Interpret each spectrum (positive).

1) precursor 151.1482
> 25 %: 81.071 [C6H9+ (loss of C5H10)], 95.086 [C7H11+ (loss of C4H8)]
5–25 %: 69.071 [C5H9+ (loss of C6H10)], 109.102 [C8H13+ (loss of C3H6)]
≤ 5 %: 57.071 [C4H9+ (loss of C7H10)], 67.055, 79.055, 151.148 [precursor]
ID: The ion is C11H19+. Confidence 1.00.

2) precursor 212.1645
> 25 %: 67.055 [C5H7+], 79.055 [C6H7+], 81.070 [C6H9+], 93.070 [C7H9+], 95.086 [C7H11+], 107.086 [C8H11+], 121.102 [C9H13+ (loss of C3H9NO2)], 135.117 [C10H15+ (loss of C2H7NO2)], 149.133 [C11H17+ (loss of CH5NO2)], 159.117 [C12H15+ (loss of 2 H2O + NH3)]
ID: The ion is C12H22NO2+. Confidence 1.00.

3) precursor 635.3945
> 25 %: 72.877, 95.086 [C7H11+], 147.044 [C9H7O2+], 165.054 [C9H9O3+], 187.148 [C14H19+], 189.164 [C14H21+], 201.164 [C15H21+], 407.331 [C29H43O+], 409.309, 435.324
ID: C39H55O7+; most likely C39H54O7 as [M+H]+. No structure assigned. Confidence 0.95.

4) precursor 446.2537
> 25 %: 119.086 [C9H11+], 135.081 [C9H11O+]
5–25 %: 69.034 [C4H5O+], 107.086 [C8H11+], 415.211
ID: C25H36NO6+; most likely C25H32O6 as [M+NH4]+. No structure assigned. Confidence 0.90.
Ranked candidates for C25H32O6 [M+NH4]+: Cc1ccc(C2OC(C(O)CO)C3OC(c4ccc(C)c(C)c4)OC(C)C3O2)cc1C, p=0.13; Cc1ccc(C2OC3COC(c4ccc(C(C)C)cc4)OC3C(C(O)CO)O2)cc1C, p=0.09; Cc1ccc(C2OCC3OC(c4ccc(C(C)C)cc4)OC(C(O)CO)C3O2)cc1C, p=0.05; something else, p=0.73

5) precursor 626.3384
> 25 %: 71.050 [C4H7O+], 81.071 [C6H9+], 85.029 [C4H5O2+], 129.055 [C6H9O3+], 137.133 [C10H17+]
5–25 %: 57.034 [C3H5O+], 75.045 [C3H7O2+], 83.050 [C5H7O+], 111.044 [C6H7O2+], 147.065 [C6H11O4+]
ID: C28H52NO14+; most likely C28H48O14 as [M+NH4]+. No structure assigned. Confidence 0.98.

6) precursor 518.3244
> 25 %: 86.097 [C5H12N+], 104.107 [C5H14NO+], 184.073 [C5H15NO4P+], 518.324 [precursor]
5–25 %: 60.082 [C3H10N+], 125.000 [C2H6O4P+], 500.315 [C26H47NO6P+ (loss of H2O)]
ID: lysophosphatidylcholine; LPC 18:3; C26H48NO7P; [M+H]+.

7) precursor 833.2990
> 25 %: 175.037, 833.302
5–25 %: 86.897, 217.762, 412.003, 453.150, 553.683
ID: No annotation.

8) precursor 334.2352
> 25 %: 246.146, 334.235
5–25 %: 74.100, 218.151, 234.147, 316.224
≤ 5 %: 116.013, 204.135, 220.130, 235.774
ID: Unknown.

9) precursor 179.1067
> 25 %: 57.034 [C3H5O+], 179.107 [precursor]
5–25 %: 151.075 [C9H11O2+ (loss of C2H4)]
≤ 5 %: 59.050, 74.082, 89.019, 120.052, 153.060, 161.096 [C11H13O+ (loss of H2O)], 170.027
ID: C11H15O2+; most likely C11H14O2 as [M+H]+. No structure assigned. Confidence 0.94.
Ranked candidates for C11H14O2 [M+H]+: 1-(4-ethoxyphenyl)propan-1-one, CCOc1ccc(C(=O)CC)cc1, p=0.19; 5-phenylvaleric acid, O=C(O)CCCCc1ccccc1, p=0.05; something else, p=0.76

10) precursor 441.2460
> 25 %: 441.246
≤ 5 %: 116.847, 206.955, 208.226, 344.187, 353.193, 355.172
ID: Unknown.

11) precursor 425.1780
> 25 %: 287.037 [C9H12NaO9+], 289.053 [C9H14NaO9+], 425.178 [precursor]
5–25 %: 243.047, 245.063 [C8H14NaO7+]
≤ 5 %: 81.070 [C6H9+], 203.052 [C6H12NaO6+], 381.187
ID: C19H30NaO9+; most likely C19H30O9 as [M+Na]+. No structure assigned. Confidence 0.97.
Ranked candidates for C19H30O9 [M+Na]+: C=CC(C)(CCC=C(C)C)OC1OC(COC(=O)CC(=O)O)C(O)C(O)C1O, p=0.49; CC(C)=CCCC(C)=CCOC1OC(COC(=O)CC(=O)O)C(O)C(O)C1O, p=0.18; something else, p=0.33

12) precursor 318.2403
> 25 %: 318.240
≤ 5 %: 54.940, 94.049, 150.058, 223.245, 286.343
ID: Not annotated.

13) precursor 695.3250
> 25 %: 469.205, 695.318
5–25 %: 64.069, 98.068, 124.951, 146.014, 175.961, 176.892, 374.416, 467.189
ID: No confident match or formula.

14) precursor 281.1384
> 25 %: 69.034 [C4H5O+], 107.086 [C8H11+], 135.081 [C9H11O+]
5–25 %: 57.034 [C3H5O+], 61.029 [C2H5O2+], 83.050 [C5H7O+], 85.029 [C4H5O2+], 111.045 [C6H7O2+], 119.086 [C9H11+], 129.055 [C6H9O3+]
ID: The ion is C15H21O5+. Confidence 1.00.
Ranked candidates for C15H22O6 [M+H-H2O]+: Cc1ccc(C2OC(CO)C(O)C(C(O)CO)O2)cc1C, p=0.27; Cc1ccc(C2OCC(O)C(C(O)C(O)CO)O2)cc1C, p=0.09; Cc1ccc(C2OCC(O)C(C(O)C(O)CO)O2)c(C)c1, p=0.07; something else, p=0.57

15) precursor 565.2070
> 25 %: 167.070 [C9H11O3+], 191.070 [C11H11O3+], 565.205 [precursor]
5–25 %: 91.055 [C7H7+], 103.055 [C8H7+], 107.049 [C7H7O+], 133.029 [C8H5O2+], 151.075 [C9H11O2+], 173.061 [C11H9O2+], 181.049 [C9H9O4+]
ID: The ion is C31H33O10+. Confidence 0.93.

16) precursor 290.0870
> 25 %: 84.045 [C4H6NO+], 126.055 [C6H8NO2+], 290.087 [precursor]
5–25 %: 85.029 [C4H5O2+], 103.039 [C4H7O3+], 129.019 [C5H5O4+], 147.029 [C5H7O5+], 168.066 [C8H10NO3+], 189.040 [C7H9O6+]
≤ 5 %: 204.088 [C8H14NO5+ (loss of C3H2O3)]
ID: The ion is C11H16NO8+. Confidence 0.98.

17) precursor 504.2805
> 25 %: 81.070 [C6H9+], 93.070 [C7H9+], 105.070 [C8H9+], 107.086 [C8H11+], 109.102 [C8H13+], 119.086 [C9H11+], 121.101 [C9H13+], 135.117 [C10H15+], 147.117 [C11H15+], 203.180 [C15H23+]
ID: C24H42NO10+; most likely C24H38O10 as [M+NH4]+. No structure assigned. Class: Prenol lipids. Confidence 0.95.

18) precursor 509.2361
> 25 %: 289.053 [C9H14NaO9+], 509.236 [precursor]
5–25 %: 245.063 [C8H14NaO7+], 287.037
≤ 5 %: 81.071, 203.052
ID: C24H38NaO10+; most likely C24H38O10 as [M+Na]+. No structure assigned. Confidence 0.98.

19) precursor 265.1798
> 25 %: 57.071 [C4H9+], 265.180 [precursor]
5–25 %: 135.044 [C8H7O2+], 191.107 [C12H15O2+ (loss of C4H10O)], 209.118 [C12H17O3+ (loss of C4H8)], 219.174 [C15H23O+ (loss of CH2O2)]
≤ 5 %: 74.109, 144.810
ID: C16H25O3+; most likely C16H24O3 as [M+H]+. No structure assigned. Confidence 0.99.
Ranked candidates for C16H24O3 [M+H]+: 2-(3,5-ditert-butyl-4-hydroxyphenyl)acetic acid, CC(C)(C)c1cc(CC(=O)O)cc(C(C)(C)C)c1O, p=0.16; 1-(3,5-ditert-butyl-4-hydroxyphenyl)-2-hydroxyethanone, CC(C)(C)c1cc(C(=O)CO)cc(C(C)(C)C)c1O (in silico), p=0.03; something else, p=0.81

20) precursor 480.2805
> 25 %: 75.045 [C3H7O2+], 81.071 [C6H9+], 137.132 [C10H17+]
5–25 %: 83.050 [C5H7O+], 85.029 [C4H5O2+], 111.044 [C6H7O2+], 127.039 [C6H7O3+], 145.049 [C6H9O4+], 273.096, 309.118 [C12H21O9+]
ID: C22H42NO10+; most likely C22H38O10 as [M+NH4]+. No structure assigned. Confidence 0.95.

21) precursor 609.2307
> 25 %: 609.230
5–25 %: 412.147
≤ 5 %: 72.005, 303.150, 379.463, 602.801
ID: Unknown.

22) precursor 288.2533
> 25 %: 88.076 [C4H10NO+], 106.087 [C4H12NO2+], 288.253 [precursor]
5–25 %: 70.066 [C4H8N+], 227.201 [C14H27O2+ (loss of C2H7NO)]
≤ 5 %: 95.086 [C7H11+], 270.243 [C16H32NO2+ (loss of H2O)]
ID: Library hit: Lauryl diethanolamide; C16H33NO3; [M+H]+; CCCCCCCCCCCC(=O)N(CCO)CCO. Chain isomers are possible. Compound class: Lipids and lipid-like molecules > Fatty Acyls.

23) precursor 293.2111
> 25 %: 67.055 [C5H7+], 69.071 [C5H9+], 81.070 [C6H9+], 91.055 [C7H7+], 97.066 [C6H9O+], 105.070 [C8H9+], 119.086 [C9H11+], 133.101 [C10H13+], 275.201 [C18H27O2+ (loss of H2O)]
5–25 %: 293.211 [precursor]
ID: The ion is C18H29O3+. Confidence 0.99.

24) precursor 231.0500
> 25 %: 69.034 [C4H5O+], 81.034 [C5H5O+], 85.029 [C4H5O2+], 97.029 [C5H5O2+]
5–25 %: 87.008 [C3H3O3+], 99.045 [C5H7O2+], 109.029 [C6H5O2+], 127.039 [C6H7O3+], 231.050 [precursor]
≤ 5 %: 71.050
ID: The ion is C9H11O7+. Confidence 0.99.
Ranked candidates: O=C(O)CC(=O)OCC1OC(O)C(O)C(O)C1O as [M+H-2H2O]+, p=0.44; O=C1CC(=O)OC2C(O)C(O)OC(CO1)C2O as [M+H-H2O]+, p=0.05; something else, p=0.51

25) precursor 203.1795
> 25 %: 81.070 [C6H9+], 95.086 [C7H11+], 105.070 [C8H9+ (loss of C7H14)], 107.086 [C8H11+ (loss of C7H12)], 109.102 [C8H13+ (loss of C7H10)], 119.086 [C9H11+ (loss of C6H12)], 133.101 [C10H13+ (loss of C5H10)], 147.117 [C11H15+ (loss of C4H8)], 161.132 [C12H17+ (loss of C3H6)], 203.180 [precursor]
ID: The ion is C15H23+. Confidence 1.00.

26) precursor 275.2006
> 25 %: 119.086 [C9H11+], 121.102 [C9H13+], 131.085 [C10H11+], 135.081 [C9H11O+], 157.101 [C12H13+], 159.117 [C12H15+], 173.132 [C13H17+], 199.148 [C15H19+ (loss of C3H8O2)], 257.192, 275.201 [precursor]
ID: The ion is C18H27O2+. Class: Prenol lipids. Confidence 1.00.

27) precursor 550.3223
> 25 %: 80.072, 85.029 [C4H5O2+], 95.086 [C7H11+], 97.029 [C5H5O2+], 105.070 [C8H9+], 115.039 [C5H7O3+], 119.086 [C9H11+], 133.049 [C5H9O4+], 203.179 [C15H23+], 401.242 [C20H35NO7+•]
ID: The ion is C26H48NO11+. Class: Prenol lipids. Confidence 0.99.

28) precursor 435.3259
> 25 %: 435.325 [precursor]
5–25 %: 95.086 [C7H11+], 107.086 [C8H11+], 119.086 [C9H11+], 121.101 [C9H13+], 145.102 [C11H13+], 159.117 [C12H15+], 189.164 [C14H21+], 201.164 [C15H21+], 389.320
ID: The ion is C30H43O2+. Class: Prenol lipids. Confidence 1.00.

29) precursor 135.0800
> 25 %: 107.086 [C8H11+ (loss of CO)]
5–25 %: 91.055 [C7H7+ (loss of C2H4O)], 105.070 [C8H9+ (loss of CH2O)], 109.066 [C7H9O+ (loss of C2H2)]
ID: The ion is C9H11O+. Class: Benzene and substituted derivatives. May be an in-source fragment. Confidence 1.00.

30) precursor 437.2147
> 25 %: 187.057 [C6H12NaO5+], 437.214 [precursor]
5–25 %: 83.892, 253.240, 273.146 [C15H22NaO3+]
ID: The ion is C21H34NaO8+. Confidence 0.92.

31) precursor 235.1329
> 25 %: 57.071 [C4H9+], 179.070 [C10H11O3+ (loss of C4H8)], 235.133 [precursor]
5–25 %: 123.950, 151.075 [C9H11O2+ (loss of C5H8O)], 161.060 [C10H9O2+ (loss of C4H10O)], 179.106 [C11H15O2+ (loss of C3H4O)], 217.122 [C14H17O2+ (loss of H2O)]
≤ 5 %: 65.045, 102.121
ID: C14H19O3+; most likely C14H18O3 as [M+H]+. No structure assigned. Confidence 0.94.
Ranked candidates for C14H18O3 [M+H]+: 7-tert-butyl-5,8-dihydroxy-3,4-dihydro-2H-naphthalen-1-one, CC(C)(C)c1cc(O)c2c(c1O)C(=O)CCC2, p=0.09; 1-(3-acetyl-5-tert-butyl-2-hydroxyphenyl)ethanone, CC(=O)c1cc(C(C)(C)C)cc(C(C)=O)c1O, p=0.04; CC(C)(C)c1cc(C(=O)O)c(O)c2c1CCC2, p=0.04; something else, p=0.83

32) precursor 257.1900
> 25 %: 121.101 [C9H13+], 135.080 [C9H11O+], 199.148 [C15H19+ (loss of C3H6O)], 257.190 [precursor]
5–25 %: 93.070 [C7H9+], 107.086 [C8H11+], 119.086 [C9H11+], 157.101 [C12H13+], 173.133 [C13H17+ (loss of C5H8O)], 213.163 [C16H21+ (loss of C2H4O)]
ID: The ion is C18H25O+. Class: Prenol lipids. Confidence 1.00.

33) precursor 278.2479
> 25 %: 67.055 [C5H7+], 81.071 [C6H9+], 93.070 [C7H9+], 95.086 [C7H11+], 107.086 [C8H11+], 109.102 [C8H13+], 123.117 [C9H15+], 243.211 [C18H27+ (loss of H2O + NH3)], 261.221 [C18H29O+ (loss of NH3)], 278.247 [precursor]
ID: The ion is C18H32NO+. Confidence 0.96.

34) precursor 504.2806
> 25 %: 81.070 [C6H9+], 85.029 [C4H5O2+], 95.086 [C7H11+], 105.019 [C3H5O4+], 127.039 [C6H7O3+], 249.060 [C9H13O8+]
5–25 %: 69.070 [C5H9+], 145.050 [C6H9O4+], 151.148 [C11H19+], 231.050 [C9H11O7+]
ID: C24H42NO10+; most likely C24H38O10 as [M+NH4]+. No structure assigned. Confidence 0.96.

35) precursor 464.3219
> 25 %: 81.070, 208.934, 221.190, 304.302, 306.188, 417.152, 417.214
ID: Unassigned.

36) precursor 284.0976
> 25 %: 85.029 [C4H5O2+], 97.029 [C5H5O2+], 105.019 [C3H5O4+], 127.039 [C6H7O3+], 145.049 [C6H9O4+], 159.029 [C6H7O5+], 231.050 [C9H11O7+ (loss of 2 H2O + NH3)]
5–25 %: 87.008 [C3H3O3+], 99.044 [C5H7O2+], 109.029 [C6H5O2+]
ID: C9H18NO9+; most likely C9H14O9 as [M+NH4]+. No structure assigned. Confidence 0.97.
Ranked candidates for C9H14O9 [M+NH4]+: O=C(O)CC(=O)OCC1OC(O)C(O)C(O)C1O, p=0.38; something else, p=0.62

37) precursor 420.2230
> 25 %: 81.071 [C6H9+], 137.133 [C10H17+]
5–25 %: 85.029 [C4H5O2+], 95.086 [C7H11+], 97.029 [C5H5O2+], 105.019 [C3H5O4+], 127.039 [C6H7O3+], 145.049 [C6H9O4+]
≤ 5 %: 231.050
ID: C19H34NO9+; most likely C19H30O9 as [M+NH4]+. No structure assigned. Confidence 0.98.
Ranked candidates for C19H30O9 [M+NH4]+: C=CC(C)(CCC=C(C)C)OC1OC(COC(=O)CC(=O)O)C(O)C(O)C1O, p=0.44; CC(C)=CCCC(C)=CCOC1OC(COC(=O)CC(=O)O)C(O)C(O)C1O, p=0.33; something else, p=0.23

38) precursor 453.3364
> 25 %: 95.086 [C7H11+], 119.086 [C9H11+], 121.101 [C9H13+], 135.117 [C10H15+], 159.117 [C12H15+], 189.164 [C14H21+], 201.164 [C15H21+], 407.331 [C29H43O+ (loss of CH2O2)], 435.325, 453.337 [precursor]
ID: The ion is C30H45O3+. Class: Prenol lipids. Confidence 1.00.
